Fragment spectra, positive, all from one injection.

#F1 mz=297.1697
(265.144 100) C15H21O4+ (CH4O lost)
(247.133 75) C15H19O3+ (CH6O2 lost)
(279.159 68) C16H23O4+ (H2O lost)
(219.138 51) C14H19O2+ (C2H6O3 lost)
(229.123 31) C15H17O2+ (CH8O3 lost)
(237.149 30) C14H21O3+ (C2H4O2 lost)
(205.086 30)
(237.112 29) C13H17O4+ (C3H8O lost)
(201.128 27) C14H17O+ (C2H8O4 lost)
(205.122 26) C13H17O2+ (C3H8O3 lost)
(187.112 21) C13H15O+
(177.091 21) C11H13O2+
(173.133 21) C13H17+
(265.108 21)
(177.128 20) C12H17O+
(297.169 20) C16H25O5+ precursor
(233.154 19) C15H21O2+ (CH2O2 + H2O lost)
(159.117 19) C12H15+
(109.101 18) C8H13+
(261.149 17) C16H21O3+ (2 H2O lost)
(145.101 17) C11H13+
(121.101 16) C9H13+
(191.107 16) C12H15O2+
(137.096 16) C9H13O+
(119.086 16) C9H11+
(159.081 15) C11H11O+
(163.112 15) C11H15O+
(221.118 15) C13H17O3+ (C3H8O2 lost)
ID: Ion C16H25O5+, likely [M+H]+ of C16H24O5; structure open. tR 1059 s.

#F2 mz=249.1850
(191.143 100) C13H19O+ (C3H6O lost)
(121.065 72) C8H9O+
(249.185 29) C16H25O2+ precursor
(232.163 19)
(217.086 15)
(189.091 13)
(189.127 11) C13H17O+ (C3H8O lost)
(231.138 11)
(161.096 11) C11H13O+ (C5H12O lost)
(59.049 10) C3H7O+
(175.076 8)
(175.112 8) C12H15O+ (C4H10O lost)
(217.122 7)
(231.174 7) C16H23O+ (H2O lost)
(203.143 6) C14H19O+ (C2H6O lost)
(133.101 6) C10H13+
(119.085 6) C9H11+
(154.131 5)
(171.117 5) C13H15+ (C3H10O2 lost)
(174.141 5)
(147.117 5) C11H15+
(231.102 5)
(159.117 5) C12H15+ (C4H10O2 lost)
(147.080 5) C10H11O+
(135.080 4) C9H11O+
(107.086 4) C8H11+
(175.148 4) C13H19+ (C3H6O2 lost)
(185.133 4) C14H17+ (C2H8O2 lost)
ID: Composition C16H25O2+; not identified further. tR 1061 s.

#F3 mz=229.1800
(229.180 100) C13H25O3+ precursor
(95.086 55) C7H11+
(109.101 50) C8H13+
(165.164 37) C12H21+ (CH2O2 + H2O lost)
(83.086 33) C6H11+
(175.148 30) C13H19+ (3 H2O lost)
(81.070 26) C6H9+
(147.117 20) C11H15+ (C2H10O3 lost)
(123.117 15) C9H15+
(135.117 14) C10H15+ (C3H10O3 lost)
(183.175 12) C12H23O+ (CH2O2 lost)
(69.070 12) C5H9+
(165.128 10) C11H17O+ (C2H8O2 lost)
(97.101 10) C7H13+
(133.101 10) C10H13+ (C3H12O3 lost)
(119.086 8) C9H11+
(67.054 7) C5H7+
(93.070 7) C7H9+
(151.112 6) C10H15O+ (C3H10O2 lost)
(111.081 6) C7H11O+
(107.086 5) C8H11+
(101.096 5) C6H13O+
(105.070 5) C8H9+
(75.044 5) C3H7O2+
(211.169 5) C13H23O2+ (H2O lost)
(193.159 5) C13H21O+ (2 H2O lost)
(55.055 4) C4H7+
(71.049 4) C4H7O+
ID: Composition C13H25O3+; not identified further. tR 1073 s.

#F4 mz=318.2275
(237.185 100) C15H25O2+ (CH7NO3 lost)
(187.148 85) C14H19+
(205.159 77) C14H21O+
(237.112 41)
(223.170 32) C14H23O2+ (C2H9NO3 lost)
(251.164 28) C15H23O3+ (CH9NO2 lost)
(283.189 22)
(209.117 21)
(269.139 20)
(303.046 20)
(189.164 19) C14H21+
(121.101 17) C9H13+
(177.091 16)
(205.086 16)
(109.101 16) C8H13+
(219.102 14)
(269.175 13) C15H25O4+ (CH7NO lost)
(191.107 13)
(251.128 13)
(207.174 12) C14H23O+
(300.168 12)
(149.096 12) C10H13O+
(123.117 12) C9H15+
(125.096 11) C8H13O+
(81.070 11) C6H9+
(163.148 11) C12H19+
(95.085 10) C7H11+
(233.154 10) C15H21O2+ (CH11NO3 lost)
ID: Ion C16H32NO5+, likely [M+NH4]+ of C16H28O5; structure open. tR 1068 s.

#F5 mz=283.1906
(247.170 100) C16H23O2+ (2 H2O lost)
(265.180 77) C16H25O3+ (H2O lost)
(237.185 54) C15H25O2+ (CH2O2 lost)
(219.175 51) C15H23O+ (CH2O2 + H2O lost)
(109.101 50) C8H13+
(137.096 47) C9H13O+
(205.123 35) C13H17O2+ (C3H10O2 lost)
(283.190 35) C16H27O4+ precursor
(251.128 35)
(149.096 31) C10H13O+
(229.159 29) C16H21O+ (3 H2O lost)
(155.107 28) C9H15O2+
(223.133 27) C13H19O3+ (C3H8O lost)
(215.142 27) C15H19O+ (CH8O3 lost)
(191.107 27)
(233.118 26)
(265.146 22)
(145.101 20) C11H13+
(163.112 19) C11H15O+
(177.091 18)
(121.101 18) C9H13+
(177.127 17) C12H17O+
(187.112 17) C13H15O+ (C3H12O3 lost)
(135.080 17) C9H11O+
(111.080 16) C7H11O+
(95.086 16) C7H11+
(135.117 14) C10H15+
(223.112 14)
ID: Composition C16H27O4+; not identified further. tR 1042 s.

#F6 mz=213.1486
(95.086 100) C7H11+
(195.138 93) C12H19O2+ (H2O lost)
(135.117 65) C10H15+ (C2H6O3 lost)
(153.128 63) C10H17O+ (C2H4O2 lost)
(181.122 47) C11H17O2+ (CH4O lost)
(139.112 41) C9H15O+ (C3H6O2 lost)
(121.101 40) C9H13+ (C3H8O3 lost)
(199.133 37)
(213.149 36) C12H21O3+ precursor
(107.086 28) C8H11+
(167.143 24)
(109.101 23) C8H13+
(153.091 22) C9H13O2+ (C3H8O lost)
(163.112 20) C11H15O+ (CH6O2 lost)
(69.070 19) C5H9+
(81.070 18) C6H9+
(137.133 18) C10H17+ (C2H4O3 lost)
(93.070 17) C7H9+
(123.081 17) C8H11O+ (C4H10O2 lost)
(139.076 15) C8H11O2+ (C4H10O lost)
(83.086 15) C6H11+
(149.133 14) C11H17+ (CH2O2 + H2O lost)
(111.081 14) C7H11O+
(125.060 14) C7H9O2+ (C5H12O lost)
(137.096 12) C9H13O+ (C3H8O2 lost)
(125.096 11)
(97.065 11) C6H9O+
(177.128 10) C12H17O+ (2 H2O lost)
ID: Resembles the [M+H]+ spectrum of Methyl jasmonate (CCC=CCC1C(=O)CCC1CC(=O)OC, m/z 225.1485); the precursor differs by -C. So [M+H]+ of C12H20O3. The scaffold is a hypothesis. tR 1046 s.

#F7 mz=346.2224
(279.159 100) C16H23O4+ (CH9NO2 lost)
(247.133 83) C15H19O3+ (C2H13NO3 lost)
(265.144 39) C15H21O4+ (C2H11NO2 lost)
(149.060 24) C9H9O2+
(311.185 11) C17H27O5+ (H2O + NH3 lost)
(219.138 11) C14H19O2+
(229.123 8) C15H17O2+
(297.170 8) C16H25O5+ (CH7NO lost)
(201.128 5) C14H17O+
ID: Composition C17H32NO6+; not identified further. tR 1062 s.

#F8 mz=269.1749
(111.044 100) C6H7O2+
(255.159 30) C14H23O4+ (CH2 lost)
(209.096 30)
(167.143 27) C11H19O+
(219.138 24) C14H19O2+ (CH6O2 lost)
(237.149 23) C14H21O3+ (CH4O lost)
(159.117 22) C12H15+
(121.101 19) C9H13+
(201.128 14) C14H17O+ (CH8O3 lost)
(233.154 14) C15H21O2+ (2 H2O lost)
(177.091 11)
(143.070 10) C7H11O3+
(251.164 10) C15H23O3+ (H2O lost)
(191.143 10) C13H19O+ (C2H6O3 lost)
(209.154 10) C13H21O2+ (C2H4O2 lost)
(173.132 10) C13H17+ (C2H8O4 lost)
(209.117 9) C12H17O3+ (C3H8O lost)
(119.086 9) C9H11+
(149.096 8) C10H13O+
(83.049 8) C5H7O+
(133.101 8) C10H13+
(191.107 8) C12H15O2+ (C3H10O2 lost)
(237.113 8)
(195.101 7) C11H15O3+ (C4H10O lost)
(183.117 7) C14H15+ (CH10O4 lost)
(95.086 7) C7H11+
(109.101 7) C8H13+
(149.133 6) C11H17+
ID: Composition C15H25O4+; not identified further. tR 1047 s.

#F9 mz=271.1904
(235.169 100) C15H23O2+ (2 H2O lost)
(207.175 27) C14H23O+ (CH2O2 + H2O lost)
(207.138 22) C13H19O2+ (C2H8O2 lost)
(168.089 21)
(253.180 20) C15H25O3+ (H2O lost)
(271.190 19) C15H27O4+ precursor
(189.164 18) C14H21+ (CH6O4 lost)
(161.133 16) C12H17+
(239.164 15) C14H23O3+ (CH4O lost)
(95.086 14) C7H11+
(133.101 14) C10H13+
(175.148 14) C13H19+ (C2H8O4 lost)
(189.128 13) C13H17O+ (C2H10O3 lost)
(193.122 12) C12H17O2+ (C3H10O2 lost)
(119.086 12) C9H11+
(179.107 12)
(109.101 12) C8H13+
(137.096 11) C9H13O+
(123.080 11) C8H11O+
(225.185 10) C14H25O2+ (CH2O2 lost)
(135.117 10) C10H15+
(253.122 10)
(147.117 10) C11H15+
(179.143 10) C12H19O+ (C3H8O3 lost)
(211.113 10)
(93.070 9) C7H9+
(151.112 9) C10H15O+
(171.117 9) C13H15+
ID: Composition C15H27O4+; not identified further. tR 1060 s.

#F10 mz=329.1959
(247.133 100) C15H19O3+ (C2H10O3 lost)
(279.159 88) C16H23O4+ (CH6O2 lost)
(201.128 62) C14H17O+
(219.138 53) C14H19O2+
(163.076 30) C10H11O2+
(98.984 27)
(173.133 26) C13H17+
(265.144 23) C15H21O4+ (C2H8O2 lost)
(229.123 20) C15H17O2+
(251.164 17) C15H23O3+ (C2H6O3 lost)
(183.117 16) C14H15+
(157.123 15) C9H17O2+
(261.149 12) C16H21O3+ (CH8O3 lost)
(311.165 11)
(283.169 10)
(269.154 9)
(143.070 9) C7H11O3+
(137.096 9) C9H13O+
(135.081 8) C9H11O+
(233.154 8) C15H21O2+ (C2H8O4 lost)
(269.117 8)
(111.081 7) C7H11O+
(149.060 7) C9H9O2+
(241.122 7) C16H17O2+ (CH12O4 lost)
(174.993 7)
(159.117 7) C12H15+
(255.138 7)
(95.086 7) C7H11+
ID: Ion C17H29O6+, likely [M+H]+ of C17H28O6; structure open. tR 1045 s.

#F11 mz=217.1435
(173.081 100) C8H13O4+ (C3H8 lost)
(155.070 80) C8H11O3+ (C3H10O lost)
(111.117 53) C8H15+
(111.044 48) C6H7O2+
(69.070 37) C5H9+
(157.101 31)
(171.117 29)
(217.143 26) C11H21O4+ precursor
(135.117 25) C10H15+ (CH6O4 lost)
(153.128 23) C10H17O+ (CH2O2 + H2O lost)
(139.112 22) C9H15O+ (C2H6O3 lost)
(189.128 19)
(129.055 17) C6H9O3+ (C5H12O lost)
(175.076 16)
(89.060 16) C4H9O2+
(199.112 16)
(175.112 15)
(129.070 15) C10H9+ (CH12O4 lost)
(121.101 14) C9H13+ (C2H8O4 lost)
(83.086 13) C6H11+
(107.086 13) C8H11+
(171.102 12) C9H15O3+ (C2H6O lost)
(97.101 12) C7H13+
(199.097 12)
(101.060 12) C5H9O2+
(157.065 11)
(83.049 11) C5H7O+
(199.148 11)
ID: Ion C11H21O4+, likely [M+H]+ of C11H20O4; structure open. tR 1066 s.

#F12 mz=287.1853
(255.159 100) C14H23O4+ (CH4O lost)
(113.060 78) C6H9O2+
(167.143 37) C11H19O+
(237.149 33) C14H21O3+ (CH6O2 lost)
(209.154 19) C13H21O2+ (C2H6O3 lost)
(111.117 18) C8H15+
(269.154 13)
(227.107 12)
(219.138 12) C14H19O2+ (CH8O3 lost)
(173.133 11) C13H17+
(241.159 10)
(107.086 10) C8H11+
(201.128 10) C14H17O+ (CH10O4 lost)
(195.102 10)
(191.143 9) C13H19O+ (C2H8O4 lost)
(69.070 8) C5H9+
(227.143 8)
(149.133 8) C11H17+
(183.117 8) C14H15+
(269.174 8) C15H25O4+ (H2O lost)
(269.116 8)
(95.086 8) C7H11+
(171.117 7) C13H15+
(241.180 7) C14H25O3+ (CH2O2 lost)
(167.107 7) C10H15O2+
(135.080 7) C9H11O+
(231.139 7)
(121.101 7) C9H13+
ID: Ion C15H27O5+, likely [M+H]+ of C15H26O5; structure open. tR 1047 s.

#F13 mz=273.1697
(227.128 100) C12H19O4+ (C2H6O lost)
(209.117 81) C12H17O3+ (C2H8O2 lost)
(163.112 45) C11H15O+
(191.107 41) C12H15O2+ (C2H10O3 lost)
(167.107 30) C10H15O2+
(241.144 27) C13H21O4+ (CH4O lost)
(139.112 22) C9H15O+
(181.122 17) C11H17O2+ (C3H8O3 lost)
(145.101 16) C11H13+
(195.138 16) C12H19O2+ (C2H6O3 lost)
(125.060 11) C7H9O2+
(135.117 11) C10H15+
(121.101 11) C9H13+
(95.086 8) C7H11+
(255.138 8)
(149.096 7) C10H13O+
(173.096 7) C12H13O+
(213.128 6)
(223.133 6) C13H19O3+ (CH6O2 lost)
(97.065 6) C6H9O+
(107.086 6) C8H11+
(115.039 6) C5H7O3+
(245.154 5)
(81.070 5) C6H9+
(111.044 5) C6H7O2+
(213.091 4)
(241.123 4)
(131.086 4) C10H11+
ID: Ion C14H25O5+, likely [M+H]+ of C14H24O5; structure open. tR 1058 s.

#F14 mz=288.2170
(175.148 100) C13H19+
(239.164 54) C14H23O3+ (CH7NO lost)
(161.081 32) C7H13O4+
(135.117 23) C10H15+
(221.154 22) C14H21O2+ (CH9NO2 lost)
(95.086 21) C7H11+
(193.159 19) C13H21O+ (C2H9NO3 lost)
(253.180 18) C15H25O3+ (H2O + NH3 lost)
(143.071 18) C7H11O3+
(175.097 15) C8H15O4+
(177.164 14) C13H21+
(121.101 11) C9H13+
(271.191 10) C15H27O4+ (NH3 lost)
(119.086 9) C9H11+
(111.081 8) C7H11O+
(106.086 8)
(239.128 8)
(147.117 8) C11H15+
(211.170 8) C13H23O2+ (C2H7NO2 lost)
(203.143 8) C14H19O+ (CH11NO3 lost)
(179.107 7)
(133.101 7) C10H13+
(207.102 7)
(123.081 6) C8H11O+
(81.070 6) C6H9+
(179.144 6) C12H19O+
(159.102 5) C8H15O3+
(109.101 5) C8H13+
ID: Composition C15H30NO4+; not identified further. tR 1041 s.

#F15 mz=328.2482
(158.118 100) C8H16NO2+
(328.248 63) C18H34NO4+ precursor
(176.128 48) C8H18NO3+
(140.107 24) C8H14NO+
(310.238 18) C18H32NO3+ (H2O lost)
(141.091 4)
ID: [M+H]+ of C18H33NO4; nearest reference CC(C)CC1NC(=O)CCCCCCCC(C)OC(=O)CC1O, or a close isomer. tR 1067 s.

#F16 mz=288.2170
(239.164 100) C14H23O3+ (CH7NO lost)
(175.148 41) C13H19+
(109.101 22) C8H13+
(221.154 18) C14H21O2+ (CH9NO2 lost)
(175.097 13) C8H15O4+
(161.081 12) C7H13O4+
(137.096 12) C9H13O+
(143.070 11) C7H11O3+
(253.180 11) C15H25O3+ (H2O + NH3 lost)
(121.101 9) C9H13+
(95.086 9) C7H11+
(271.191 9) C15H27O4+ (NH3 lost)
(177.164 8) C13H21+
(211.169 7) C13H23O2+ (C2H7NO2 lost)
(165.128 6)
(147.117 6) C11H15+
(193.159 6) C13H21O+ (C2H9NO3 lost)
(106.086 5)
(203.143 5) C14H19O+ (CH11NO3 lost)
(97.065 5) C6H9O+
(135.117 5) C10H15+
(173.117 5) C9H17O3+
(155.107 4) C9H15O2+
(119.086 4) C9H11+
(147.065 4) C6H11O4+
(111.080 4) C7H11O+
ID: Composition C15H30NO4+; not identified further. tR 1064 s.

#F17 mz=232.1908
(197.154 100) C12H21O2+ (H2O + NH3 lost)
(151.148 58) C11H19+ (CH7NO3 lost)
(215.165 38) C12H23O3+ (NH3 lost)
(95.086 32) C7H11+
(155.107 25) C9H15O2+ (C3H11NO lost)
(183.102 24)
(169.159 22) C11H21O+ (CH5NO2 lost)
(179.143 18) C12H19O+ (2 H2O + NH3 lost)
(201.112 16)
(123.081 15) C8H11O+
(215.128 13)
(165.092 12)
(85.065 12) C5H9O+
(81.070 11) C6H9+
(109.101 10) C8H13+
(161.133 9) C12H17+ (H9NO3 lost)
(151.075 9)
(217.880 7)
(137.096 7) C9H13O+ (C3H13NO2 lost)
(197.118 7)
(57.070 6) C4H9+
(172.120 5)
(127.112 5) C8H15O+
(119.086 5) C9H11+
(186.136 4)
ID: Ion C12H26NO3+, likely [M+NH4]+ of C12H22O3; structure open. tR 1041 s.

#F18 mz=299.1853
(249.149 100) C15H21O3+ (CH6O2 lost)
(267.159 73) C15H23O4+ (CH4O lost)
(221.154 59) C14H21O2+ (C2H6O3 lost)
(231.138 39) C15H19O2+ (CH8O3 lost)
(203.143 22) C14H19O+ (C2H8O4 lost)
(185.133 19) C14H17+
(111.080 18) C7H11O+
(239.164 18) C14H23O3+ (C2H4O2 lost)
(189.112 17) C9H17O4+
(213.128 17) C15H17O+ (CH10O4 lost)
(171.117 16) C13H15+
(111.044 13) C6H7O2+
(165.091 12) C10H13O2+
(147.081 12) C10H11O+
(119.086 9) C9H11+
(83.086 9) C6H11+
(165.127 8) C11H17O+
(175.148 8) C13H19+
(133.101 8) C10H13+
(139.076 8) C8H11O2+
(189.127 8) C13H17O+
(281.174 8) C16H25O4+ (H2O lost)
(189.091 8)
(121.101 8) C9H13+
(207.102 7)
(281.155 7)
(161.133 7) C12H17+
(195.117 7) C15H15+
ID: Composition C16H27O5+; not identified further. tR 1054 s.

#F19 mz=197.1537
(123.081 100) C8H11O+ (C4H10O lost)
(95.086 97) C7H11+
(197.154 90) C12H21O2+ precursor
(123.117 78) C9H15+ (C3H6O2 lost)
(109.101 74) C8H13+ (C4H8O2 lost)
(179.143 61) C12H19O+ (H2O lost)
(161.133 60) C12H17+ (2 H2O lost)
(81.070 58) C6H9+
(121.101 52) C9H13+ (C3H8O2 lost)
(119.086 50) C9H11+ (C3H10O2 lost)
(137.096 49) C9H13O+ (C3H8O lost)
(165.091 47)
(137.133 47) C10H17+ (C2H4O2 lost)
(151.148 36) C11H19+ (CH2O2 lost)
(147.117 33) C11H15+ (CH6O2 lost)
(141.091 30) C8H13O2+ (C4H8 lost)
(165.128 26) C11H17O+ (CH4O lost)
(151.112 24) C10H15O+ (C2H6O lost)
(179.107 23)
(83.086 22) C6H11+
(69.070 22) C5H9+
(107.086 22) C8H11+ (C4H10O2 lost)
(109.065 21) C7H9O+ (C5H12O lost)
(97.101 20) C7H13+
(105.070 19) C8H9+ (C4H12O2 lost)
(67.054 19) C5H7+
(133.101 18) C10H13+ (C2H8O2 lost)
(135.117 18) C10H15+ (C2H6O2 lost)
ID: Composition C12H21O2+; not identified further. tR 1052 s.

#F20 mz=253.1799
(235.169 100) C15H23O2+ (H2O lost)
(189.164 72) C14H21+ (CH2O2 + H2O lost)
(221.117 69)
(253.180 60) C15H25O3+ precursor
(207.174 59) C14H23O+ (CH2O2 lost)
(179.107 46) C11H15O2+ (C4H10O lost)
(119.086 33) C9H11+
(133.101 33) C10H13+
(193.159 33) C13H21O+ (C2H4O2 lost)
(193.122 33) C12H17O2+ (C3H8O lost)
(147.117 33) C11H15+
(109.101 31) C8H13+
(125.096 30) C8H13O+
(175.112 29) C12H15O+ (C3H10O2 lost)
(217.159 28) C15H21O+ (2 H2O lost)
(137.096 27) C9H13O+
(175.148 25) C13H19+ (C2H6O3 lost)
(177.127 25) C12H17O+ (C3H8O2 lost)
(235.133 23)
(107.086 23) C8H11+
(95.086 21) C7H11+
(155.107 20) C9H15O2+ (C6H10O lost)
(193.086 19)
(123.117 19) C9H15+
(149.133 19) C11H17+
(151.112 19) C10H15O+
(121.101 19) C9H13+
(207.138 18) C13H19O2+ (C2H6O lost)
ID: Ion C15H25O3+, likely [M+H]+ of C15H24O3; structure open. tR 1053 s.

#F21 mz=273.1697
(163.112 100) C11H15O+
(195.138 53) C12H19O2+ (C2H6O3 lost)
(209.117 32) C12H17O3+ (C2H8O2 lost)
(125.060 28) C7H9O2+
(135.117 21) C10H15+
(241.144 20) C13H21O4+ (CH4O lost)
(111.044 20) C6H7O2+
(191.107 18) C12H15O2+ (C2H10O3 lost)
(121.101 15) C9H13+
(145.101 15) C11H13+
(85.065 8) C5H9O+
(67.054 5) C5H7+
(81.070 5) C6H9+
ID: Ion C14H25O5+, likely [M+H]+ of C14H24O5; structure open. tR 1036 s.

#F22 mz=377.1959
(377.195 100) C21H29O6+ precursor
(359.185 59) C21H27O5+ (H2O lost)
(345.170 48) C20H25O5+ (CH4O lost)
(299.164 46) C19H23O3+ (C2H6O3 lost)
(327.159 36) C20H23O4+ (CH6O2 lost)
(281.154 32) C19H21O2+ (C2H8O4 lost)
(331.190 30) C20H27O4+ (CH2O2 lost)
(313.180 30) C20H25O3+ (CH2O2 + H2O lost)
(317.138 29) C18H21O5+ (C3H8O lost)
(285.149 29) C18H21O3+ (C3H8O3 lost)
(341.174 26) C21H25O4+ (2 H2O lost)
(317.175 25) C19H25O4+ (C2H4O2 lost)
(303.159 25) C18H23O4+ (C3H6O2 lost)
(271.134 24) C17H19O3+
(299.128 24) C18H19O4+ (C3H10O2 lost)
(345.134 24)
(331.155 24) C19H23O5+ (C2H6O lost)
(271.169 24) C18H23O2+
(257.154 23) C17H21O2+
(253.123 23)
(285.113 23)
(359.149 22)
(257.117 22) C16H17O3+
(229.123 21) C15H17O2+
(253.159 21) C18H21O+
(313.144 19) C19H21O4+ (C2H8O2 lost)
(243.102 19) C15H15O3+
(159.117 19) C12H15+
ID: Ion C21H29O6+, likely [M+H]+ of C21H28O6; structure open. tR 1037 s.

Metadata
Listed for the study as a whole: Synechococcus, environmental samples
MS platform: Q Exactive HF
Preparation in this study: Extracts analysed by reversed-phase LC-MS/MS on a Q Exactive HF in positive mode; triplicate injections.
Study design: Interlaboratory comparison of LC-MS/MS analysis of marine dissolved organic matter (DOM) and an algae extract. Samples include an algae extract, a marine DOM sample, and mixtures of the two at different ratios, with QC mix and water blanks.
Material: marine dissolved organic matter
Method: positive mode LC-MS/MS, Q Exactive HF
Study: DOM Interlab-LCMS 2021 - Lab24
Tags: InterLab Study, DOM
